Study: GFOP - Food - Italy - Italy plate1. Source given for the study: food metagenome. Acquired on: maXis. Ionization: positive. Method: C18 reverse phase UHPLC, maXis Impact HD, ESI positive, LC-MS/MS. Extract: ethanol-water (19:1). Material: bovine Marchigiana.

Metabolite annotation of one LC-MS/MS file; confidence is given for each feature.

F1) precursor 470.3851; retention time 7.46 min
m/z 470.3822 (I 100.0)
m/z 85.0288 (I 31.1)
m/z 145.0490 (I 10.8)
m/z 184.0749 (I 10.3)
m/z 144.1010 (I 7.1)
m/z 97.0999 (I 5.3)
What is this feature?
Fragments are those of a acylcarnitine. Mass fits CAR 20:1;O, C27H51NO5, as [M+H]+.
Annotated peaks: 470.3822 = C27H52NO5+ (precursor) | 145.0490 = C6H9O4+ | 144.1010 = C7H14NO2+ | 85.0288 = C4H5O2+

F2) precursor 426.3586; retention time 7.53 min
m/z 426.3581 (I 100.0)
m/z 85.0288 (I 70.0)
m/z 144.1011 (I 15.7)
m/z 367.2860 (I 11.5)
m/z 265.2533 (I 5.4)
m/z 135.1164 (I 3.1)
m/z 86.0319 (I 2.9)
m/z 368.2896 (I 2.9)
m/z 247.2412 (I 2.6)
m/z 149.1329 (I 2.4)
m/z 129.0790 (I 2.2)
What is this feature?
CAR 18:1, C25H47NO4, [M+H]+; acylcarnitine by its class-specific fragments.
Annotated peaks: 426.3581 = C25H48NO4+ (precursor) | 367.2860 = C22H39O4+ (loss of C3H9N) | 265.2533 = C18H33O+ | 144.1011 = C7H14NO2+ | 135.1164 = C10H15+ | 85.0288 = C4H5O2+

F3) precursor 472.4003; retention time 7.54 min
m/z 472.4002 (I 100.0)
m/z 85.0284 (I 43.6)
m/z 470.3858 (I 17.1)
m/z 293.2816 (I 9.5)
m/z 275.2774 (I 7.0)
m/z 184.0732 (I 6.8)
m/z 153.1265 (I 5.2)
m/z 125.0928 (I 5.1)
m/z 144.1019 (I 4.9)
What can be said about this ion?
Lipid: CAR 20:0;O (C27H53NO5, [M+H]+). The places of the oxygens and of any double bond are not determined.
Annotated peaks: 472.4002 = C27H54NO5+ (precursor) | 153.1265 = C10H17O+ | 144.1019 = C7H14NO2+ | 85.0284 = C4H5O2+

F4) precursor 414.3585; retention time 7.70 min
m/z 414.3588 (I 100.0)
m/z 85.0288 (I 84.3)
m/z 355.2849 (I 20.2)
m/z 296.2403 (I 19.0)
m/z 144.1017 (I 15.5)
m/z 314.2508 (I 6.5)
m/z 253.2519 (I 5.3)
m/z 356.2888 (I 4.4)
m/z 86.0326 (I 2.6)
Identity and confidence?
[M+H]+ of CAR 17:0, C24H47NO4 (rule-based lipid annotation).
Annotated peaks: 414.3588 = C24H48NO4+ (precursor) | 355.2849 = C21H39O4+ (loss of C3H9N) | 253.2519 = C17H33O+ | 144.1017 = C7H14NO2+ | 85.0288 = C4H5O2+

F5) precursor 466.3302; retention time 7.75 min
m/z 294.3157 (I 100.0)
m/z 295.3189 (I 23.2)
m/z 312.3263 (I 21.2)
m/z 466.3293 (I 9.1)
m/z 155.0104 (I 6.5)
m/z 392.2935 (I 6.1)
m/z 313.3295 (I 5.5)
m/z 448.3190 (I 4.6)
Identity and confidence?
Composition C23H49NO6P+; not identified further. (p = 1.00).
Annotated peaks: 466.3293 = C23H49NO6P+ (precursor) | 448.3190 = C23H47NO5P+ (loss of H2O) | 392.2935 = C20H43NO4P+ (loss of C3H6O2) | 312.3263 = C20H42NO+ | 294.3157 = C20H40N+ | 155.0104 = C3H8O5P+

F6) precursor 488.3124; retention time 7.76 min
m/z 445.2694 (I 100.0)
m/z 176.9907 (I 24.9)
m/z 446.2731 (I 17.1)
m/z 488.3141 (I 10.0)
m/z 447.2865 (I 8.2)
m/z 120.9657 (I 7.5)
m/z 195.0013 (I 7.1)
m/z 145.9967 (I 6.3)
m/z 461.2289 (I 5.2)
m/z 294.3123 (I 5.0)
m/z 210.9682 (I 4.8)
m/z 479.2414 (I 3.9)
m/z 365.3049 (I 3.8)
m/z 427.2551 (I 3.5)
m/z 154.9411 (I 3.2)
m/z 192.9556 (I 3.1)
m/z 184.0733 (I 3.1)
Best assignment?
Lipid LPE O-18:1 (C23H48NO6P, [M+Na]+); chains and positions are not fixed. Another ion of the same compound would help confirm this. (p = 0.91).
Annotated peaks: 488.3141 = C23H48NNaO6P+ (precursor) | 445.2694 = C21H43NaO6P+ (loss of C2H5N) | 145.9967 = C2H6NNaO3P+

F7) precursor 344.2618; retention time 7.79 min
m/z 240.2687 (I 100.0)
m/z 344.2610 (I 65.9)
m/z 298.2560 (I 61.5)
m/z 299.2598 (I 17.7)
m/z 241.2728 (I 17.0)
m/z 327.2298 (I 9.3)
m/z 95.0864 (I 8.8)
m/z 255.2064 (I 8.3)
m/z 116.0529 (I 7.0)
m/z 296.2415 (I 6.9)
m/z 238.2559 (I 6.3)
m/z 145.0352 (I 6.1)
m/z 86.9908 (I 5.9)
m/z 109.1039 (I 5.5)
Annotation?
C19H38NO2S+; most likely C19H37NO2S as [M+H]+. No structure assigned. Likely class: Carboxylic acids and derivatives. (p = 0.96).
Structure candidates for C19H37NO2S [M+H]+, most likely first: CCCCCCCCCCCCCCCC1NC(C(=O)O)CS1 (in silico): 21% | none of these: 79%
Annotated peaks: 344.2610 = C19H38NO2S+ (precursor) | 298.2560 = C18H36NS+ (loss of CH2O2) | 296.2415 = C18H34NS+ (loss of CH4O2) | 240.2687 = C16H34N+ | 116.0529 = C5H10NS+ | 95.0864 = C7H11+ | 86.9908 = C3H3OS+

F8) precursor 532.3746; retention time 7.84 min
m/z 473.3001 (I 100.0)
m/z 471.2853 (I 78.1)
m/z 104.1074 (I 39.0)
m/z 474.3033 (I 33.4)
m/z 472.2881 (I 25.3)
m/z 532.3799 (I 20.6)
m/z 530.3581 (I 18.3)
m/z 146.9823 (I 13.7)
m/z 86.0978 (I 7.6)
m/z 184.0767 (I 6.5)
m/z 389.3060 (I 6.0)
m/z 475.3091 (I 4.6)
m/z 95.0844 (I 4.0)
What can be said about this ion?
C26H56NO6P, [M+Na]+: LPC O-18:0 or an isomer (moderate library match). Branching and the place of the chain on the backbone are not determined.
Annotated peaks: 532.3799 = C26H56NNaO6P+ (precursor) | 473.3001 = C23H47NaO6P+ (loss of C3H9N) | 146.9823 = C2H5NaO4P+ | 104.1074 = C5H14NO+

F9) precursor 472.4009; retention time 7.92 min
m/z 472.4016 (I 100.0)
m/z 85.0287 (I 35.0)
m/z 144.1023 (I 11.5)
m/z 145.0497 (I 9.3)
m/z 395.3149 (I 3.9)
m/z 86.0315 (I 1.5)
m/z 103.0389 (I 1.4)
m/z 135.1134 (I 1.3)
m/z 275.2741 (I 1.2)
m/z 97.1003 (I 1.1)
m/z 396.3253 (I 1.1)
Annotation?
Fragments are those of a acylcarnitine. Mass fits CAR 20:0;O, C27H53NO5, as [M+H]+. Only the carbons, unsaturation and extra oxygens of the chain are known.
Annotated peaks: 472.4016 = C27H54NO5+ (precursor) | 395.3149 = C24H43O4+ (loss of C3H11NO) | 145.0497 = C6H9O4+ | 144.1023 = C7H14NO2+ | 103.0389 = C4H7O3+ | 85.0287 = C4H5O2+

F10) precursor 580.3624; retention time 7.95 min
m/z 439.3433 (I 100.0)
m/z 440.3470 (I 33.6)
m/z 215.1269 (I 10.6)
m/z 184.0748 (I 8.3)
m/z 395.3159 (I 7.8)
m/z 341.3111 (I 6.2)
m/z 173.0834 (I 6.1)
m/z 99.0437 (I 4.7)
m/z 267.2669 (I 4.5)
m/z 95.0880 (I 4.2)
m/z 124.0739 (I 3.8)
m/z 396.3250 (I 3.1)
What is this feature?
Composition C28H55NO9P+; not identified further. Likely class: Glycerophospholipids. (p = 0.98).
Annotated peaks: 439.3433 = C26H47O5+ | 395.3159 = C24H43O4+ | 267.2669 = C18H35O+ | 215.1269 = C11H19O4+ | 99.0437 = C5H7O2+

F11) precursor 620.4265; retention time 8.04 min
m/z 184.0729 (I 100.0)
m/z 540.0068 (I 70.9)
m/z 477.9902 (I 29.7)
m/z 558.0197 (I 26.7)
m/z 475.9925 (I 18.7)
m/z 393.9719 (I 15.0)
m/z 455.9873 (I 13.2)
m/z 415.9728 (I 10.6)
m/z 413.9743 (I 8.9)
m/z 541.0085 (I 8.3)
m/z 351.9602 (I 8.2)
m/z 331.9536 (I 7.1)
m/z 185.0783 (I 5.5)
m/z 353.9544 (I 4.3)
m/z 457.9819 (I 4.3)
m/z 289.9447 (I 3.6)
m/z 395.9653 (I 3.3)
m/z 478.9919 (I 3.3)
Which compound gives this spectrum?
Level 3: PC 24:1 | C32H62NO8P | [M+H]+. Sum composition; the individual chains are not resolved.

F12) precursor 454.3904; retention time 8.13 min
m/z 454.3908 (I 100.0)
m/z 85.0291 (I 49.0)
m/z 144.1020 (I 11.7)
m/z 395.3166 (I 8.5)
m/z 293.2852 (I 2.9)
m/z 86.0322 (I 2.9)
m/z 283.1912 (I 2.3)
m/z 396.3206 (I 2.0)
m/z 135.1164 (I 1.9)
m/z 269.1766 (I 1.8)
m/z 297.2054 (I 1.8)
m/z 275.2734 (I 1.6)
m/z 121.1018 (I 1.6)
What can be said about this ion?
acylcarnitine; CAR 20:1; C27H51NO4; [M+H]+.
Annotated peaks: 454.3908 = C27H52NO4+ (precursor) | 395.3166 = C24H43O4+ (loss of C3H9N) | 293.2852 = C20H37O+ | 283.1912 = C16H27O4+ | 144.1020 = C7H14NO2+ | 85.0291 = C4H5O2+

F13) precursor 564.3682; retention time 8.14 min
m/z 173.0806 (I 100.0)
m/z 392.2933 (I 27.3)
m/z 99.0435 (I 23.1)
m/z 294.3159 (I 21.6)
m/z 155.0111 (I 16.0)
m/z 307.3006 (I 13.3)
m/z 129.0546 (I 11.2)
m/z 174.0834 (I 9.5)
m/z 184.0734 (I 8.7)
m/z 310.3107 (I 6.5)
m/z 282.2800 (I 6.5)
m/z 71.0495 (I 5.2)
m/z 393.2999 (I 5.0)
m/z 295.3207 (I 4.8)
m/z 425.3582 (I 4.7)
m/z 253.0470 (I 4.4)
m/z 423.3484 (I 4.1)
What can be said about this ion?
C28H55NO8P+; most likely C28H54NO8P as [M+H]+. No structure assigned. (p = 0.94).
Annotated peaks: 423.3484 = C26H47O4+ | 393.2999 = C24H41O4+ | 392.2933 = C20H43NO4P+ | 310.3107 = C20H40NO+ | 307.3006 = C21H39O+ | 294.3159 = C20H40N+ | 282.2800 = C18H36NO+ | 253.0470 = C8H14O7P+ | 173.0806 = C8H13O4+ | 155.0111 = C3H8O5P+ | 129.0546 = C6H9O3+ | 99.0435 = C5H7O2+ | 71.0495 = C4H7O+

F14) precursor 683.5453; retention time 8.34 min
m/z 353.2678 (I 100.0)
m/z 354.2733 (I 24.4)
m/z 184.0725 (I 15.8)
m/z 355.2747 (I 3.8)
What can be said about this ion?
Composition C38H76NaO8+; not identified further. (p = 0.95)

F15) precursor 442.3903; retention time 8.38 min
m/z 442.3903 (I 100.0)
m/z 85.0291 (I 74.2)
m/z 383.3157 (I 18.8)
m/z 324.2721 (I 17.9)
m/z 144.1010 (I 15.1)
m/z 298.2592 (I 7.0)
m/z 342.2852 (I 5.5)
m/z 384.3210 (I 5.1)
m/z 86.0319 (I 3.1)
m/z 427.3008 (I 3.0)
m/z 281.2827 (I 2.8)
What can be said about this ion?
[M+H]+ of CAR 19:0, C26H51NO4 (rule-based lipid annotation). The spectrum gives chain length, not branching or attachment site.
Annotated peaks: 442.3903 = C26H52NO4+ (precursor) | 383.3157 = C23H43O4+ (loss of C3H9N) | 144.1010 = C7H14NO2+ | 85.0291 = C4H5O2+

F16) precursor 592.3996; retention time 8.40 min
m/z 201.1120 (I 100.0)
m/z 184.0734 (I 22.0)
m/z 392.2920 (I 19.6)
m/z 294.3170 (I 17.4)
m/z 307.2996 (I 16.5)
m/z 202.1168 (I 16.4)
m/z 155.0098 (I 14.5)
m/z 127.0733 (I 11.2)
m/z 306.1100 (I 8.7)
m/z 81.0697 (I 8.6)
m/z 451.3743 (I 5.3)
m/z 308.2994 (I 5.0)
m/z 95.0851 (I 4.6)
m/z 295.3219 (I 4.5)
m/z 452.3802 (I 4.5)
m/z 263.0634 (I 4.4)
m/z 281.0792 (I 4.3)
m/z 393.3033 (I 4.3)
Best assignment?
Composition C30H59NO8P+; not identified further. (p = 0.93).
Annotated peaks: 392.2920 = C20H43NO4P+ | 307.2996 = C21H39O+ | 306.1100 = C12H21NO6P+ | 294.3170 = C20H40N+ | 201.1120 = C10H17O4+ | 155.0098 = C3H8O5P+ | 95.0851 = C7H11+ | 81.0697 = C6H9+

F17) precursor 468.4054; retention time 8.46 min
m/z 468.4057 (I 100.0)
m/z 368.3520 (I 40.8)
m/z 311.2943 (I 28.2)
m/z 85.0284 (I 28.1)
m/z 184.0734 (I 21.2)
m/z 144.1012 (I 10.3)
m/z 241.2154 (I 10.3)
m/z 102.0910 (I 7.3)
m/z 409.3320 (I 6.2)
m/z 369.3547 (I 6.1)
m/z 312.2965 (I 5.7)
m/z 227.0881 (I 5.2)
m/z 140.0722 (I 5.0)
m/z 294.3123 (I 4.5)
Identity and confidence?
Level 3: CAR 21:1 | C28H53NO4 | [M+H]+.
Annotated peaks: 468.4057 = C28H54NO4+ (precursor) | 409.3320 = C25H45O4+ (loss of C3H9N) | 368.3520 = C23H46NO2+ | 311.2943 = C20H39O2+ | 241.2154 = C15H29O2+ | 144.1012 = C7H14NO2+ | 102.0910 = C5H12NO+ | 85.0284 = C4H5O2+

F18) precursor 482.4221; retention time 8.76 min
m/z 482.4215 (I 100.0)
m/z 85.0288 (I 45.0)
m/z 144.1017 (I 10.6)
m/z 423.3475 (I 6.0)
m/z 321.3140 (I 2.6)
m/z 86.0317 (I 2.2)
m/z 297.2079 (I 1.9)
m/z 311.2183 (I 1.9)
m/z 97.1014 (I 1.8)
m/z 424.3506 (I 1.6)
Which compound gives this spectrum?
acylcarnitine; CAR 22:1; C29H55NO4; [M+H]+. The chain is known only by its carbons and double bonds.
Annotated peaks: 482.4215 = C29H56NO4+ (precursor) | 423.3475 = C26H47O4+ (loss of C3H9N) | 321.3140 = C22H41O+ | 297.2079 = C17H29O4+ | 144.1017 = C7H14NO2+ | 85.0288 = C4H5O2+

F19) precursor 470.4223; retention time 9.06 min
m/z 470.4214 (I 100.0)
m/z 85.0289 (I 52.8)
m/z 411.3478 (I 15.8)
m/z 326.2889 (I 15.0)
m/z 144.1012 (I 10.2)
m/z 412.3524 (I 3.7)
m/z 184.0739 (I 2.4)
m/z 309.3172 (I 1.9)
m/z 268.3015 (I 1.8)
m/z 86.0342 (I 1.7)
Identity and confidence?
Lipid: CAR 21:0 (C28H55NO4, [M+H]+). Branching and the place of the chain on the backbone are not determined.
Annotated peaks: 470.4214 = C28H56NO4+ (precursor) | 411.3478 = C25H47O4+ (loss of C3H9N) | 144.1012 = C7H14NO2+ | 85.0289 = C4H5O2+

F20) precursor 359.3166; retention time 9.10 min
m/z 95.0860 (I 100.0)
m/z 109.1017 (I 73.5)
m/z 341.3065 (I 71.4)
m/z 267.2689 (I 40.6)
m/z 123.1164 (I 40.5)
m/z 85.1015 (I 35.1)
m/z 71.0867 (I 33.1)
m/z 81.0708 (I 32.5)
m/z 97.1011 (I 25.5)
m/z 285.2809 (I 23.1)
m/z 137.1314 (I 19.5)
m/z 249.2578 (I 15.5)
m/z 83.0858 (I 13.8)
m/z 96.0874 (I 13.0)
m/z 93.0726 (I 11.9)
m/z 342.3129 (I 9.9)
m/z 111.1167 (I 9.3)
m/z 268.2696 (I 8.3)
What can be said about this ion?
Tentative: MG 18:0 (C21H42O4, [M+H]+). Branching and the place of the chain on the backbone are not determined.
Annotated peaks: 341.3065 = C21H41O3+ (loss of H2O) | 285.2809 = C18H37O2+ (loss of C3H6O2) | 267.2689 = C18H35O+ (loss of C3H8O3) | 249.2578 = C18H33+ | 137.1314 = C10H17+ | 123.1164 = C9H15+ | 111.1167 = C8H15+ | 109.1017 = C8H13+ | 97.1011 = C7H13+ | 95.0860 = C7H11+ | 85.1015 = C6H13+ | 83.0858 = C6H11+ | 81.0708 = C6H9+ | 71.0867 = C5H11+

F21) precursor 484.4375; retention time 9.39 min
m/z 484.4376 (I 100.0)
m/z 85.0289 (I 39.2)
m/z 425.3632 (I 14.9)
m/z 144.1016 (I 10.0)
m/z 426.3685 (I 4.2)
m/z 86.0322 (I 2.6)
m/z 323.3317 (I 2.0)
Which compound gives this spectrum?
Level 3: CAR 22:0 | C29H57NO4 | [M+H]+.
Annotated peaks: 484.4376 = C29H58NO4+ (precursor) | 425.3632 = C26H49O4+ (loss of C3H9N) | 323.3317 = C22H43O+ | 144.1016 = C7H14NO2+ | 85.0289 = C4H5O2+

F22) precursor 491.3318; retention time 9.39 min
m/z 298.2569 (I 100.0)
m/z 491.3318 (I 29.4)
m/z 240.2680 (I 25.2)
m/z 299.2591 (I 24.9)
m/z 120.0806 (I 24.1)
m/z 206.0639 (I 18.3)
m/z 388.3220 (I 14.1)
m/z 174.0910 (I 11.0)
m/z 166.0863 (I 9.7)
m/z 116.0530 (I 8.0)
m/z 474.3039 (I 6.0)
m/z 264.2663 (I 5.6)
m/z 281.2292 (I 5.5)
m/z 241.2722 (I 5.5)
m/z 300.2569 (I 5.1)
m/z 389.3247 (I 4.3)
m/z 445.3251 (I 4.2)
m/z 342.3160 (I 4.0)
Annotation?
C28H47N2O3S+; most likely C28H46N2O3S as [M+H]+. No structure assigned. (p = 0.99).
Structure candidates for C28H46N2O3S [M+H]+, most likely first: CCCCCCCCCCCCCCCC1NC(C(=O)NC(Cc2ccccc2)C(=O)O)CS1 (in silico): 19% | none of these: 81%
Annotated peaks: 491.3318 = C28H47N2O3S+ (precursor) | 474.3039 = C28H44NO3S+ (loss of NH3) | 445.3251 = C27H45N2OS+ (loss of CH2O2) | 298.2569 = C18H36NS+ | 281.2292 = C18H33S+ | 240.2680 = C16H34N+ | 206.0639 = C11H12NOS+ | 174.0910 = C11H12NO+ | 166.0863 = C9H12NO2+ | 120.0806 = C8H10N+ | 116.0530 = C5H10NS+

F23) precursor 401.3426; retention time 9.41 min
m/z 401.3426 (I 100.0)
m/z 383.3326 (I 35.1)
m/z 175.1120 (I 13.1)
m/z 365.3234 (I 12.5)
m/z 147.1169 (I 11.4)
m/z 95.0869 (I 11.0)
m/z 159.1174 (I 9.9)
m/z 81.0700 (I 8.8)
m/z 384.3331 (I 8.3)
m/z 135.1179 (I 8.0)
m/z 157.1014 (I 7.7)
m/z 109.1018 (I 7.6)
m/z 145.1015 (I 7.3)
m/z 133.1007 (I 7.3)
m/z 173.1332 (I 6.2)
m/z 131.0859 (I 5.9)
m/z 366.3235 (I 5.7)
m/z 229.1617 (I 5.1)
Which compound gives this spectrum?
C27H45O2+; most likely C27H44O2 as [M+H]+. No structure assigned. (p = 0.91).
Structure candidates for C27H44O2 [M+H]+, most likely first: 7-Oxocholesterol, CC(C)CCCC(C)C1CCC2C3C(=O)C=C4CC(O)CCC4(C)C3CCC12C: 27% | alfacalcidol, C=C1C(=CC=C2CCCC3(C)C2CCC3C(C)CCCC(C)C)CC(O)CC1O: 7% | CC(C)CCCC(C)C1CCC2C3C(=O)C=C4CCCC(O)C4(C)C3CCC12C: 7% | CC(C)CCCC(C)C1CCC2C3CC=C4CC(O)CCC4(C)C3C(=O)CC12C: 7% | none of these: 52%
Annotated peaks: 401.3426 = C27H45O2+ (precursor) | 383.3326 = C27H43O+ (loss of H2O) | 175.1120 = C12H15O+ | 173.1332 = C13H17+ | 159.1174 = C12H15+ | 157.1014 = C12H13+ | 147.1169 = C11H15+ | 145.1015 = C11H13+ | 135.1179 = C10H15+ | 133.1007 = C10H13+ | 131.0859 = C10H11+ | 109.1018 = C8H13+ | 81.0700 = C6H9+

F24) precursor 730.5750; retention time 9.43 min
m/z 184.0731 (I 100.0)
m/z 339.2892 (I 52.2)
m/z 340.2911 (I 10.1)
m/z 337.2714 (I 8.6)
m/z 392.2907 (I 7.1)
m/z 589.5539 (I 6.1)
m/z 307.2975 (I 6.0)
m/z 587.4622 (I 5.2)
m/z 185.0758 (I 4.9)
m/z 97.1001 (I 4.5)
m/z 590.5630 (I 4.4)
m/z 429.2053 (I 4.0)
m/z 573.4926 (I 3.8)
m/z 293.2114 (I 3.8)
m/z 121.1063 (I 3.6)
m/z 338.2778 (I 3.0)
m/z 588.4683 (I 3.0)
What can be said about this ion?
Composition C41H81NO7P+; not identified further. (p = 0.91).
Annotated peaks: 590.5630 = C35H77NO3P+ | 589.5539 = C39H73O3+ | 392.2907 = C20H43NO4P+ | 339.2892 = C21H39O3+ | 337.2714 = C21H37O3+ | 307.2975 = C21H39O+ | 97.1001 = C7H13+

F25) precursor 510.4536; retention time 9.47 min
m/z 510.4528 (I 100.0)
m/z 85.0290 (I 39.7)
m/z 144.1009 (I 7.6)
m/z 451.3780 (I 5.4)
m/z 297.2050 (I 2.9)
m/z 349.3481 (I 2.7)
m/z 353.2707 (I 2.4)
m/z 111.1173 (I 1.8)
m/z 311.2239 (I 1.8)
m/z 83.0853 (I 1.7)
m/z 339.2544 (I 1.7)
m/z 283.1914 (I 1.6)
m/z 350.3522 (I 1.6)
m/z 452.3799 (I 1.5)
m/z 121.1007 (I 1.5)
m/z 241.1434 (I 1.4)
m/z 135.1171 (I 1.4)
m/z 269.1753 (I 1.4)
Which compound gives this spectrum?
Level 3: CAR 24:1 | C31H59NO4 | [M+H]+.
Annotated peaks: 510.4528 = C31H60NO4+ (precursor) | 451.3780 = C28H51O4+ (loss of C3H9N) | 353.2707 = C21H37O4+ | 349.3481 = C24H45O+ | 339.2544 = C20H35O4+ | 311.2239 = C18H31O4+ | 297.2050 = C17H29O4+ | 283.1914 = C16H27O4+ | 144.1009 = C7H14NO2+ | 111.1173 = C8H15+ | 85.0290 = C4H5O2+ | 83.0853 = C6H11+

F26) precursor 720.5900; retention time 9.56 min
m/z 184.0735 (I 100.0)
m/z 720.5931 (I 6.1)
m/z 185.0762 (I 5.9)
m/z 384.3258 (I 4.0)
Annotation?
Lipid: PC O-32:0 (C40H82NO7P, [M+H]+). Only the total of carbons and double bonds is known.

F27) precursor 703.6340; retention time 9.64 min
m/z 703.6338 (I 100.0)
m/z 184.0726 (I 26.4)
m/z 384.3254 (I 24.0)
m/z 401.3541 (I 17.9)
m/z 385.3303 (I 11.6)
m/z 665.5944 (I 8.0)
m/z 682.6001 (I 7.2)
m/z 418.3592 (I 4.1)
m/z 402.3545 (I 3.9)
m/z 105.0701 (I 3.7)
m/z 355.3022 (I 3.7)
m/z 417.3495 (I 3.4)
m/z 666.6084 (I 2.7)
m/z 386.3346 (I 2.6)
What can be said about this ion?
No annotation.

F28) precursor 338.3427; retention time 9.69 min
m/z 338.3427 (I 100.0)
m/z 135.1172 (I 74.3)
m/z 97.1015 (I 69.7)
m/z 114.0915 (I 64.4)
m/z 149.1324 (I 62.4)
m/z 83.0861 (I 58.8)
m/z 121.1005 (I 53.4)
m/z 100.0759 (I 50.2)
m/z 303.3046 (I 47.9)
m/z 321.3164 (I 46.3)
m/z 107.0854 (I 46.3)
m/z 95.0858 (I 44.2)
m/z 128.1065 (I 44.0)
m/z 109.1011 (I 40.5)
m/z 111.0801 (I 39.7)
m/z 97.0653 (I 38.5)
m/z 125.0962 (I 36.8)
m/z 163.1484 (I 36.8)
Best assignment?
Composition C22H44NO+; not identified further. (p = 1.00).
Annotated peaks: 338.3427 = C22H44NO+ (precursor) | 321.3164 = C22H41O+ (loss of NH3) | 303.3046 = C22H39+ (loss of H2O + NH3) | 163.1484 = C12H19+ | 149.1324 = C11H17+ | 135.1172 = C10H15+ | 128.1065 = C7H14NO+ | 125.0962 = C8H13O+ | 121.1005 = C9H13+ | 114.0915 = C6H12NO+ | 111.0801 = C7H11O+ | 109.1011 = C8H13+ | 107.0854 = C8H11+ | 100.0759 = C5H10NO+ | 97.1015 = C7H13+ | 97.0653 = C6H9O+ | 95.0858 = C7H11+ | 83.0861 = C6H11+

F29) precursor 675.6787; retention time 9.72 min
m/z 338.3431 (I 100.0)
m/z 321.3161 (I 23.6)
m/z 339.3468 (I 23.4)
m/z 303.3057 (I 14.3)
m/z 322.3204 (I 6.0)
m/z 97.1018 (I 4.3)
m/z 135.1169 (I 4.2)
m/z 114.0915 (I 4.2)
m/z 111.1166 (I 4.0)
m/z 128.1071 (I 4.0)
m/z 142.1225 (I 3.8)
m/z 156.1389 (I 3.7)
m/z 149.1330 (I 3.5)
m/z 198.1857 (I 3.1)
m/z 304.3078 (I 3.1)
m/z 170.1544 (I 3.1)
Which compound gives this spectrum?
Composition C44H87N2O2+; not identified further. (p = 0.99).
Annotated peaks: 338.3431 = C22H44NO+ | 321.3161 = C22H41O+ | 303.3057 = C22H39+ | 135.1169 = C10H15+ | 114.0915 = C6H12NO+ | 111.1166 = C8H15+ | 97.1018 = C7H13+
